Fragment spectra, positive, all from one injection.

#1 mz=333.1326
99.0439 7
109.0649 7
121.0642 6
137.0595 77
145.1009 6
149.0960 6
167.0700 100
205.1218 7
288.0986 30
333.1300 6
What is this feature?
Ion formula C18H21O6+; adduct and structure open. Confidence 1.00. It comes off at 206 s.
Fragment ions: 333.1300 C18H21O6+ (precursor) | 288.0986 C16H16O5+• | 205.1218 C13H17O2+ | 167.0700 C9H11O3+ | 149.0960 C10H13O+ | 145.1009 C11H13+ | 137.0595 C8H9O2+ | 121.0642 C8H9O+ | 109.0649 C7H9O+ | 99.0439 C5H7O2+

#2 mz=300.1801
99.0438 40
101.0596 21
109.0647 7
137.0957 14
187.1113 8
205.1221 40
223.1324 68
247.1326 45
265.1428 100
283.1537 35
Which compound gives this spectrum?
C15H26NO5+; most likely C15H22O5 as [M+NH4]+. No structure assigned. Confidence 0.99. It comes off at 204 s.
Fragment ions: 283.1537 C15H23O5+ (loss of NH3) | 265.1428 C15H21O4+ (loss of H2O + NH3) | 247.1326 C15H19O3+ (loss of 2 H2O + NH3) | 223.1324 C13H19O3+ (loss of C2H7NO2) | 205.1221 C13H17O2+ (loss of C2H9NO3) | 187.1113 C13H15O+ | 137.0957 C9H13O+ | 109.0647 C7H9O+ | 101.0596 C5H9O2+ | 99.0438 C5H7O2+
Structure candidates for C15H22O5 [M+NH4]+, most likely first: 2,5,8,11,14-Pentadecanepentone, CC(=O)CCC(=O)CCC(=O)CCC(=O)CCC(C)=O, p=13% | not listed, p=87%

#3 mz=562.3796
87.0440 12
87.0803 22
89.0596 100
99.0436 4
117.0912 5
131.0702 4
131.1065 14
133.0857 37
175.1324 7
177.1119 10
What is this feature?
C25H56NO12+; most likely C25H52O12 as [M+NH4]+. No structure assigned. Confidence 0.98. It comes off at 213 s.
Fragment ions: 177.1119 C8H17O4+ | 175.1324 C9H19O3+ | 131.1065 C7H15O2+ | 117.0912 C6H13O2+ | 89.0596 C4H9O2+ | 87.0803 C5H11O+ | 87.0440 C4H7O2+
Structure candidates for C25H52O12 [M+NH4]+, most likely first: CCCOCCOCCOCCOCCOCCOCCOCCOCCOCCOCCOCCO, p=43% | CC(C)OCCOCCOCCOCCOCCOCCOCCOCCOCCOCCOCCO, p=24% | not listed, p=33%

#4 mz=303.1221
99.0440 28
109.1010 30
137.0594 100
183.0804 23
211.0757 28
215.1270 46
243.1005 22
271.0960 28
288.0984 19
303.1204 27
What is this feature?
Ion formula C17H19O5+; adduct and structure open. Confidence 1.00. It comes off at 209 s.
Fragment ions: 303.1204 C17H19O5+ (precursor) | 288.0984 C16H16O5+• | 271.0960 C16H15O4+ (loss of CH4O) | 243.1005 C15H15O3+ (loss of C2H4O2) | 211.0757 C14H11O2+ (loss of C3H8O3) | 183.0804 C13H11O+ | 137.0594 C8H9O2+ | 109.1010 C8H13+ | 99.0440 C5H7O2+

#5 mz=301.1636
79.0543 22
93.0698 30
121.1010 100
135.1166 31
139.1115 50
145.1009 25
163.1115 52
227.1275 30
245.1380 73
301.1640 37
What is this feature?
Ion formula C15H25O6+; adduct and structure open. Confidence 0.99. It comes off at 186 s.
Fragment ions: 301.1640 C15H25O6+ (precursor) | 245.1380 C12H21O5+ (loss of C3H4O) | 227.1275 C12H19O4+ (loss of C3H6O2) | 163.1115 C11H15O+ | 145.1009 C11H13+ | 139.1115 C9H15O+ | 135.1166 C10H15+ | 121.1010 C9H13+ | 93.0698 C7H9+ | 79.0543 C6H7+

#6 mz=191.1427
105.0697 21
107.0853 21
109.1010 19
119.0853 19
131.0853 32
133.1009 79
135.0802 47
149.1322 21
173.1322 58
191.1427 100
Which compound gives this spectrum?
Ion formula C13H19O+; adduct and structure open. Confidence 1.00. It comes off at 178 s.
Fragment ions: 191.1427 C13H19O+ (precursor) | 173.1322 C13H17+ (loss of H2O) | 149.1322 C11H17+ (loss of C2H2O) | 135.0802 C9H11O+ (loss of C4H8) | 131.0853 C10H11+ (loss of C3H8O) | 119.0853 C9H11+ (loss of C4H8O) | 109.1010 C8H13+ (loss of C5H6O) | 107.0853 C8H11+ (loss of C5H8O) | 105.0697 C8H9+ (loss of C5H10O)

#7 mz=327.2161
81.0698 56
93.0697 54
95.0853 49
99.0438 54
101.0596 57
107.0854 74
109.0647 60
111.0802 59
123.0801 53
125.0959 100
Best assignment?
Best ion formula, uncertain: C18H31O5+. Confidence 0.57. It comes off at 205 s.
Fragment ions: 125.0959 C8H13O+ | 123.0801 C8H11O+ | 111.0802 C7H11O+ | 109.0647 C7H9O+ | 107.0854 C8H11+ | 101.0596 C5H9O2+ | 99.0438 C5H7O2+ | 95.0853 C7H11+ | 93.0697 C7H9+ | 81.0698 C6H9+

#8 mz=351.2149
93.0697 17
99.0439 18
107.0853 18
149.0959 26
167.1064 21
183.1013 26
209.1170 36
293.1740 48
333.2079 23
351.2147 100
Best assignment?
Ion formula C20H31O5+; adduct and structure open. Confidence 1.00. It comes off at 232 s.
Fragment ions: 351.2147 C20H31O5+ (precursor) | 293.1740 C17H25O4+ (loss of C3H6O) | 209.1170 C12H17O3+ | 183.1013 C10H15O3+ | 167.1064 C10H15O2+ | 149.0959 C10H13O+ | 107.0853 C8H11+ | 99.0439 C5H7O2+ | 93.0697 C7H9+

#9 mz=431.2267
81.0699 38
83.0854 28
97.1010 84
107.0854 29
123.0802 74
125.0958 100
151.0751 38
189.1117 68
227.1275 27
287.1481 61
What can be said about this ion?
Ion formula C21H35O9+; adduct and structure open. Confidence 0.97. It comes off at 225 s.
Fragment ions: 287.1481 C14H23O6+ | 227.1275 C12H19O4+ | 189.1117 C9H17O4+ | 151.0751 C9H11O2+ | 125.0958 C8H13O+ | 123.0802 C8H11O+ | 107.0854 C8H11+ | 97.1010 C7H13+ | 83.0854 C6H11+ | 81.0699 C6H9+

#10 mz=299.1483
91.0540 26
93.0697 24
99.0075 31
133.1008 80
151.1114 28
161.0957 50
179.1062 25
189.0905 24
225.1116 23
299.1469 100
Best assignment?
C15H23O6+; most likely C15H22O6 as [M+H]+. No structure assigned. Confidence 0.79. It comes off at 201 s.
Fragment ions: 299.1469 C15H23O6+ (precursor) | 225.1116 C12H17O4+ (loss of C3H6O2) | 189.0905 C12H13O2+ | 179.1062 C11H15O2+ | 161.0957 C11H13O+ | 151.1114 C10H15O+ | 99.0075 C4H3O3+ | 93.0697 C7H9+ | 91.0540 C7H7+

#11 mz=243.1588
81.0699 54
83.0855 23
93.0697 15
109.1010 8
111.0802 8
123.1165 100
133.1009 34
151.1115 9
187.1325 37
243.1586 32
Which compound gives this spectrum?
C13H23O4+; most likely C13H22O4 as [M+H]+. No structure assigned. Confidence 0.96. It comes off at 201 s.
Fragment ions: 243.1586 C13H23O4+ (precursor) | 187.1325 C10H19O3+ (loss of C3H4O) | 151.1115 C10H15O+ (loss of C3H8O3) | 123.1165 C9H15+ | 111.0802 C7H11O+ | 109.1010 C8H13+ | 93.0697 C7H9+ | 83.0855 C6H11+ | 81.0699 C6H9+

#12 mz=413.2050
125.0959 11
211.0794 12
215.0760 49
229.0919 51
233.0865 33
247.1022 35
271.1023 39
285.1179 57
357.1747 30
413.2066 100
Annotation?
Formula only (level 4): C24H29FN2OS, [M+H]+. It comes off at 233 s.
Fragment ions: 413.2066 C24H30FN2OS+ (precursor) | 285.1179 C17H19NOS+• | 271.1023 C16H17NOS+• | 247.1022 C14H17NOS+• | 233.0865 C13H15NOS+• | 215.0760 C13H13NS+• | 211.0794 C14H10FN+• | 125.0959 C8H13O+

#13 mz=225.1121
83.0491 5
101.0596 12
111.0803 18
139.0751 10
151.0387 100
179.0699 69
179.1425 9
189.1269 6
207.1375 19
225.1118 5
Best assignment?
C12H17O4+; most likely C12H16O4 as [M+H]+. No structure assigned. Confidence 0.98. It comes off at 208 s.
Fragment ions: 225.1118 C12H17O4+ (precursor) | 179.0699 C10H11O3+ (loss of C2H6O) | 151.0387 C8H7O3+ (loss of C4H10O) | 139.0751 C8H11O2+ (loss of C4H6O2) | 111.0803 C7H11O+ | 101.0596 C5H9O2+ | 83.0491 C5H7O+
Structure candidates for C12H16O4 [M+H]+, most likely first: 5-(diethoxymethyl)-1,3-benzodioxole, CCOC(OCC)c1ccc2c(c1)OCO2, p=35% | not listed, p=65%

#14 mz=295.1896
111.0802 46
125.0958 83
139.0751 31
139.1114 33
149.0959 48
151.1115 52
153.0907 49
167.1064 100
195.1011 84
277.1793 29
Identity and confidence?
Ion formula C17H27O4+; adduct and structure open. Confidence 0.99. It comes off at 216 s.
Fragment ions: 277.1793 C17H25O3+ (loss of H2O) | 195.1011 C11H15O3+ | 167.1064 C10H15O2+ | 153.0907 C9H13O2+ | 151.1115 C10H15O+ | 149.0959 C10H13O+ | 139.1114 C9H15O+ | 139.0751 C8H11O2+ | 125.0958 C8H13O+ | 111.0802 C7H11O+

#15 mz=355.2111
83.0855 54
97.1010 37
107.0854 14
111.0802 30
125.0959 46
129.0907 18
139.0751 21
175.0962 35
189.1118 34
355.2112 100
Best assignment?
Best ion formula, uncertain: C19H31O6+. Confidence 0.88. It comes off at 235 s.
Fragment ions: 355.2112 C19H31O6+ (precursor) | 189.1118 C9H17O4+ | 175.0962 C8H15O4+ | 139.0751 C8H11O2+ | 129.0907 C7H13O2+ | 125.0959 C8H13O+ | 111.0802 C7H11O+ | 107.0854 C8H11+ | 97.1010 C7H13+ | 83.0855 C6H11+

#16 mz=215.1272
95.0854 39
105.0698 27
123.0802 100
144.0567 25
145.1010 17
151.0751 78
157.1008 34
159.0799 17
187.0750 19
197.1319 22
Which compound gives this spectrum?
C11H19O4+; most likely C11H18O4 as [M+H]+. No structure assigned. Confidence 0.93. It comes off at 211 s.
Fragment ions: 151.0751 C9H11O2+ (loss of C2H8O2) | 123.0802 C8H11O+ (loss of C3H8O3) | 105.0698 C8H9+ | 95.0854 C7H11+

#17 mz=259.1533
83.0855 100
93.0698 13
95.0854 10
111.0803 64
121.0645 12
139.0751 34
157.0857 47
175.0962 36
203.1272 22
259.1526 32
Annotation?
C13H23O5+; most likely C13H22O5 as [M+H]+. No structure assigned. Confidence 0.96. It comes off at 213 s.
Fragment ions: 259.1526 C13H23O5+ (precursor) | 203.1272 C10H19O4+ (loss of C3H4O) | 175.0962 C8H15O4+ (loss of C5H8O) | 157.0857 C8H13O3+ | 139.0751 C8H11O2+ | 121.0645 C8H9O+ | 111.0803 C7H11O+ | 95.0854 C7H11+ | 93.0698 C7H9+ | 83.0855 C6H11+

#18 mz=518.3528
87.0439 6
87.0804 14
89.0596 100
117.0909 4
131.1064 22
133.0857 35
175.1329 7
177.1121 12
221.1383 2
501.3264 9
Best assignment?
C23H52NO11+; most likely C23H48O11 as [M+NH4]+. No structure assigned. Likely class: Organooxygen compounds. Confidence 0.99. It comes off at 209 s.
Fragment ions: 501.3264 C23H49O11+ (loss of NH3) | 177.1121 C8H17O4+ | 175.1329 C9H19O3+ | 131.1064 C7H15O2+ | 89.0596 C4H9O2+ | 87.0804 C5H11O+ | 87.0439 C4H7O2+
Structure candidates for C23H48O11 [M+NH4]+, most likely first: CCCOCCOCCOCCOCCOCCOCCOCCOCCOCCOCCO, p=22% | CC(C)OCCOCCOCCOCCOCCOCCOCCOCCOCCOCCO, p=18% | not listed, p=60%

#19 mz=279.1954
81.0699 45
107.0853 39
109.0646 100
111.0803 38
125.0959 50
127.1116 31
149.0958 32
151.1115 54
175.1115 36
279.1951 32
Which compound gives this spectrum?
Ion formula C17H27O3+; adduct and structure open. Confidence 1.00. It comes off at 212 s.
Fragment ions: 279.1951 C17H27O3+ (precursor) | 175.1115 C12H15O+ | 151.1115 C10H15O+ | 149.0958 C10H13O+ | 127.1116 C8H15O+ | 125.0959 C8H13O+ | 111.0803 C7H11O+ | 109.0646 C7H9O+ | 107.0853 C8H11+ | 81.0699 C6H9+

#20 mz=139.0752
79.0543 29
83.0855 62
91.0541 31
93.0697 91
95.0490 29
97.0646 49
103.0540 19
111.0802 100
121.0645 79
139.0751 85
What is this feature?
Ion formula C8H11O2+; adduct and structure open. Confidence 1.00. Possibly an in-source product of scan 15. It comes off at 233 s.
Fragment ions: 139.0751 C8H11O2+ (precursor) | 121.0645 C8H9O+ (loss of H2O) | 111.0802 C7H11O+ (loss of CO) | 103.0540 C8H7+ (loss of 2 H2O) | 97.0646 C6H9O+ (loss of C2H2O) | 95.0490 C6H7O+ (loss of C2H4O) | 93.0697 C7H9+ (loss of CH2O2) | 91.0541 C7H7+ (loss of CH4O2) | 83.0855 C6H11+ (loss of C2O2) | 79.0543 C6H7+ (loss of C2H4O2)

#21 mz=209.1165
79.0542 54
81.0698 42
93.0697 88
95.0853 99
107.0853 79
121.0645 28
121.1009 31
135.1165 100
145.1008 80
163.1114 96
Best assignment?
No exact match. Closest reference: Dihydroactinidiolide, CC1(C)CCCC2(C)OC(=O)C=C12 ([M+H]+ 181.1223), shifted by +27.9949 (+CO). 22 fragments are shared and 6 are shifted. Likely C12H16O3, observed as [M+H]+. Treat the relationship as a lead only. It comes off at 221 s.
Fragment ions: 163.1114 C11H15O+ (loss of CH2O2) | 145.1008 C11H13+ (loss of CH2O2 + H2O) | 135.1165 C10H15+ (loss of C2H2O3) | 121.1009 C9H13+ (loss of C3H4O3) | 121.0645 C8H9O+ (loss of C4H8O2) | 107.0853 C8H11+ | 95.0853 C7H11+ | 93.0697 C7H9+ | 81.0698 C6H9+ | 79.0542 C6H7+

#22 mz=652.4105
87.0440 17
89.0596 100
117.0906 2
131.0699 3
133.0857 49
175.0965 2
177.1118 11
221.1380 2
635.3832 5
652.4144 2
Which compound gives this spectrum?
C28H58O15, [M+NH4]+: HO-PEG14-OH or an isomer (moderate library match). OCCOCCOCCOCCOCCOCCOCCOCCOCCOCCOCCOCCOCCOCCO. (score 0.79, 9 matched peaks). It comes off at 180 s.
Fragment ions: 652.4144 C28H62NO15+ (precursor) | 221.1380 C10H21O5+ | 177.1118 C8H17O4+ | 175.0965 C8H15O4+ | 131.0699 C6H11O3+ | 117.0906 C6H13O2+ | 89.0596 C4H9O2+ | 87.0440 C4H7O2+

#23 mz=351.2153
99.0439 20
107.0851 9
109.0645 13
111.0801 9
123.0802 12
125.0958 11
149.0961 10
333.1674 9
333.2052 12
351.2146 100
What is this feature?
Ion formula C20H31O5+; adduct and structure open. Confidence 1.00. It comes off at 211 s.
Fragment ions: 351.2146 C20H31O5+ (precursor) | 333.2052 C20H29O4+ (loss of H2O) | 149.0961 C10H13O+ | 125.0958 C8H13O+ | 123.0802 C8H11O+ | 111.0801 C7H11O+ | 109.0645 C7H9O+ | 107.0851 C8H11+ | 99.0439 C5H7O2+

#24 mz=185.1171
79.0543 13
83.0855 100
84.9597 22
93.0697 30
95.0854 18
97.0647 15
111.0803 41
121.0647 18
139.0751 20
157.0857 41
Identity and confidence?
C10H17O3+; most likely C10H16O3 as [M+H]+. No structure assigned. Confidence 0.75. It comes off at 234 s.
Fragment ions: 157.0857 C8H13O3+ (loss of C2H4) | 139.0751 C8H11O2+ (loss of C2H6O) | 121.0647 C8H9O+ (loss of C2H8O2) | 111.0803 C7H11O+ (loss of C3H6O2) | 97.0647 C6H9O+ (loss of C4H8O2) | 95.0854 C7H11+ (loss of C3H6O3) | 93.0697 C7H9+ (loss of C3H8O3) | 83.0855 C6H11+ | 79.0543 C6H7+

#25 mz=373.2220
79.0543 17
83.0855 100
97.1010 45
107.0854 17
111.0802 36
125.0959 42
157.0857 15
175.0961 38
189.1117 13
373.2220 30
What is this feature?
Best ion formula, uncertain: C19H33O7+. Confidence 0.88. It comes off at 234 s.
Fragment ions: 373.2220 C19H33O7+ (precursor) | 189.1117 C9H17O4+ | 175.0961 C8H15O4+ | 157.0857 C8H13O3+ | 125.0959 C8H13O+ | 111.0802 C7H11O+ | 107.0854 C8H11+ | 97.1010 C7H13+ | 83.0855 C6H11+ | 79.0543 C6H7+

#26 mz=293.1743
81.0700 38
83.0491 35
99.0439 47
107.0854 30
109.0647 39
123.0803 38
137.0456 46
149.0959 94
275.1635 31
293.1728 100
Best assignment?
Ion formula C17H25O4+; adduct and structure open. Confidence 0.98. It comes off at 196 s.
Fragment ions: 293.1728 C17H25O4+ (precursor) | 275.1635 C17H23O3+ (loss of H2O) | 149.0959 C10H13O+ | 123.0803 C8H11O+ | 109.0647 C7H9O+ | 107.0854 C8H11+ | 99.0439 C5H7O2+ | 83.0491 C5H7O+ | 81.0700 C6H9+

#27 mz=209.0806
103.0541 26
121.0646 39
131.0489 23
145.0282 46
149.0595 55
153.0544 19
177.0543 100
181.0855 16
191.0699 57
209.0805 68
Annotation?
Tentative: Sinapaldehyde (C11H12O4, [M+H]+), COc1cc(C=CC=O)cc(OC)c1O, or a close isomer. Belongs to Phenols. It comes off at 184 s.
Fragment ions: 209.0805 C11H13O4+ (precursor) | 191.0699 C11H11O3+ (loss of H2O) | 177.0543 C10H9O3+ (loss of CH4O) | 153.0544 C8H9O3+ (loss of C3H4O) | 149.0595 C9H9O2+ (loss of C2H4O2) | 145.0282 C9H5O2+ (loss of C2H8O2) | 131.0489 C9H7O+ (loss of C2H6O3) | 121.0646 C8H9O+ (loss of C3H4O3) | 103.0541 C8H7+

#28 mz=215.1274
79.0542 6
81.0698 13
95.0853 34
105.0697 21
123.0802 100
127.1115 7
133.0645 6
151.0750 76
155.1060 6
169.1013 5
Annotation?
C11H19O4+; most likely C11H18O4 as [M+H]+. No structure assigned. Confidence 0.93. It comes off at 182 s.
Fragment ions: 155.1060 C9H15O2+ (loss of C2H4O2) | 151.0750 C9H11O2+ (loss of C2H8O2) | 133.0645 C9H9O+ (loss of C2H10O3) | 127.1115 C8H15O+ (loss of C3H4O3) | 123.0802 C8H11O+ (loss of C3H8O3) | 105.0697 C8H9+ | 95.0853 C7H11+ | 81.0698 C6H9+ | 79.0542 C6H7+

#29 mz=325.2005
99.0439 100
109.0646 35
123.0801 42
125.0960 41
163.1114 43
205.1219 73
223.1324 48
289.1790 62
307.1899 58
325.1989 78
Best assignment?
Best ion formula, uncertain: C18H29O5+. Confidence 0.88. It comes off at 207 s.
Fragment ions: 325.1989 C18H29O5+ (precursor) | 307.1899 C18H27O4+ (loss of H2O) | 289.1790 C18H25O3+ (loss of 2 H2O) | 223.1324 C13H19O3+ | 205.1219 C13H17O2+ | 163.1114 C11H15O+ | 125.0960 C8H13O+ | 123.0801 C8H11O+ | 109.0646 C7H9O+ | 99.0439 C5H7O2+

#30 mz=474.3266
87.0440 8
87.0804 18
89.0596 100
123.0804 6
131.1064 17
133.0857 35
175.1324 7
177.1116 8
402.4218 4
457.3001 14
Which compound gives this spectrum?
C21H48NO10+; most likely C21H44O10 as [M+NH4]+. No structure assigned. Likely class: Organooxygen compounds. Confidence 0.98. It comes off at 206 s.
Fragment ions: 457.3001 C21H45O10+ (loss of NH3) | 177.1116 C8H17O4+ | 175.1324 C9H19O3+ | 131.1064 C7H15O2+ | 123.0804 C8H11O+ | 89.0596 C4H9O2+ | 87.0804 C5H11O+ | 87.0440 C4H7O2+
Structure candidates for C21H44O10 [M+NH4]+, most likely first: CCCOCCOCCOCCOCCOCCOCCOCCOCCOCCO, p=44% | CC(C)OCCOCCOCCOCCOCCOCCOCCOCCOCCO, p=14% | CC(C)C(O)COCCOCCOCCOCCOCCOCCOCCOCCO, p=4% | not listed, p=38%

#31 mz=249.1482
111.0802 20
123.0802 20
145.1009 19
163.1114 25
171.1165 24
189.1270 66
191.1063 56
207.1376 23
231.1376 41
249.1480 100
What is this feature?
Ion formula C15H21O3+; adduct and structure open. Confidence 1.00. It comes off at 191 s.
Fragment ions: 249.1480 C15H21O3+ (precursor) | 231.1376 C15H19O2+ (loss of H2O) | 207.1376 C13H19O2+ (loss of C2H2O) | 191.1063 C12H15O2+ (loss of C3H6O) | 189.1270 C13H17O+ (loss of C2H4O2) | 171.1165 C13H15+ (loss of C2H6O3) | 163.1114 C11H15O+ (loss of C4H6O2) | 145.1009 C11H13+ | 123.0802 C8H11O+ | 111.0802 C7H11O+

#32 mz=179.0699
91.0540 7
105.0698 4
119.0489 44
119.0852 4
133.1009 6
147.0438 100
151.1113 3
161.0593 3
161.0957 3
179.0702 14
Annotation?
Ion formula C10H11O3+; adduct and structure open. Possibly formed in the source. Confidence 1.00. It comes off at 210 s.
Fragment ions: 179.0702 C10H11O3+ (precursor) | 147.0438 C9H7O2+ (loss of CH4O) | 119.0489 C8H7O+ (loss of C2H4O2) | 105.0698 C8H9+ (loss of C2H2O3) | 91.0540 C7H7+ (loss of C3H4O3)

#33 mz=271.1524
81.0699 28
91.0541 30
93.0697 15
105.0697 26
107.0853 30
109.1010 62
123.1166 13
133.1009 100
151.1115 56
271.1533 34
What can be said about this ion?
Ion formula C14H23O5+; adduct and structure open. Confidence 0.99. It comes off at 214 s.
Fragment ions: 271.1533 C14H23O5+ (precursor) | 151.1115 C10H15O+ | 123.1166 C9H15+ | 109.1010 C8H13+ | 107.0853 C8H11+ | 105.0697 C8H9+ | 93.0697 C7H9+ | 91.0541 C7H7+ | 81.0699 C6H9+

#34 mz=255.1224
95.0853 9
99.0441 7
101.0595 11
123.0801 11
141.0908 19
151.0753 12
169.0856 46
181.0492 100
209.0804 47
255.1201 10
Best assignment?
Ion formula C13H19O5+; adduct and structure open. Likely class: Organooxygen compounds. Confidence 0.99. It comes off at 212 s.
Fragment ions: 255.1201 C13H19O5+ (precursor) | 209.0804 C11H13O4+ (loss of C2H6O) | 181.0492 C9H9O4+ (loss of C4H10O) | 169.0856 C9H13O3+ (loss of C4H6O2) | 151.0753 C9H11O2+ | 141.0908 C8H13O2+ | 123.0801 C8H11O+ | 101.0595 C5H9O2+ | 99.0441 C5H7O2+ | 95.0853 C7H11+

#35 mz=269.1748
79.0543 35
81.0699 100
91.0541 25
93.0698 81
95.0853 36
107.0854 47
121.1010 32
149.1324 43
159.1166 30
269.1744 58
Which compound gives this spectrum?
Ion formula C15H25O4+; adduct and structure open. Confidence 1.00. It comes off at 237 s.
Fragment ions: 269.1744 C15H25O4+ (precursor) | 159.1166 C12H15+ | 149.1324 C11H17+ | 121.1010 C9H13+ | 107.0854 C8H11+ | 95.0853 C7H11+ | 93.0698 C7H9+ | 91.0541 C7H7+ | 81.0699 C6H9+ | 79.0543 C6H7+

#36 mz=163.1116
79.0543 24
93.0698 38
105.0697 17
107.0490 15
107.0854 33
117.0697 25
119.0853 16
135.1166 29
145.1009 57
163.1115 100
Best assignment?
Ion formula C11H15O+; adduct and structure open. Confidence 1.00. It comes off at 222 s.
Fragment ions: 163.1115 C11H15O+ (precursor) | 145.1009 C11H13+ (loss of H2O) | 135.1166 C10H15+ (loss of CO) | 119.0853 C9H11+ (loss of C2H4O) | 117.0697 C9H9+ (loss of C2H6O) | 107.0854 C8H11+ (loss of C3H4O) | 107.0490 C7H7O+ (loss of C4H8) | 105.0697 C8H9+ (loss of C3H6O) | 93.0698 C7H9+ (loss of C4H6O) | 79.0543 C6H7+ (loss of C5H8O)

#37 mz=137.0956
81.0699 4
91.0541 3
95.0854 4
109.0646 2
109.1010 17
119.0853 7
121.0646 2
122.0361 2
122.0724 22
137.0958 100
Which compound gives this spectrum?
Ion formula C9H13O+; adduct and structure open. Confidence 1.00. It comes off at 181 s.
Fragment ions: 137.0958 C9H13O+ (precursor) | 122.0724 C8H10O+• | 121.0646 C8H9O+ (loss of CH4) | 119.0853 C9H11+ (loss of H2O) | 109.1010 C8H13+ (loss of CO) | 109.0646 C7H9O+ (loss of C2H4) | 95.0854 C7H11+ (loss of C2H2O) | 91.0541 C7H7+ (loss of C2H6O) | 81.0699 C6H9+ (loss of C3H4O)

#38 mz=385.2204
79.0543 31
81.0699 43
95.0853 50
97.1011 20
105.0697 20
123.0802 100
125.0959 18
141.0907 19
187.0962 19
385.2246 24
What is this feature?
Ion formula C20H33O7+; adduct and structure open. Another ion of the same compound would help confirm this. Confidence 0.90. It comes off at 235 s.
Fragment ions: 385.2246 C20H33O7+ (precursor) | 187.0962 C9H15O4+ | 141.0907 C8H13O2+ | 125.0959 C8H13O+ | 123.0802 C8H11O+ | 105.0697 C8H9+ | 97.1011 C7H13+ | 95.0853 C7H11+ | 81.0699 C6H9+ | 79.0543 C6H7+

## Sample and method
Study organism: Homo sapiens
Mass spectrometer: Q Exactive
Sample: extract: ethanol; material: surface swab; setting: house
Dataset: Homechem LCMS data
